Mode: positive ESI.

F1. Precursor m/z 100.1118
(55.0543,251) C4H7+ (loss of C2H7N)
(83.0859,221) C6H11+ (loss of NH3)
(88.8894,155)
(100.1120,999) C6H14N+ precursor
ID: Composition C6H14N+; not identified further. Elutes at 369 s. CE 50.

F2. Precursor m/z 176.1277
(45.0334,45) C2H5O+ (loss of C6H13NO2)
(58.0651,45) C3H8N+ (loss of C5H10O3)
(59.0730,61)
(118.0862,999) C5H12NO2+ (loss of C3H6O)
(119.9638,32)
ID: Composition C8H18NO3+; not identified further. Elutes at 370 s. CE 50.

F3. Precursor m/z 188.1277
(58.0651,830) C3H8N+ (loss of C6H10O3)
(114.0912,163) C6H12NO+ (loss of C3H6O2)
(170.1171,35) C9H16NO2+ (loss of H2O)
(188.1280,999) C9H18NO3+ precursor
ID: Composition C9H18NO3+; not identified further. Elutes at 370 s. CE 50.

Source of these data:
MS platform: Thermo Orbitrap Exploris 240
Run type: pooled QC
Sample: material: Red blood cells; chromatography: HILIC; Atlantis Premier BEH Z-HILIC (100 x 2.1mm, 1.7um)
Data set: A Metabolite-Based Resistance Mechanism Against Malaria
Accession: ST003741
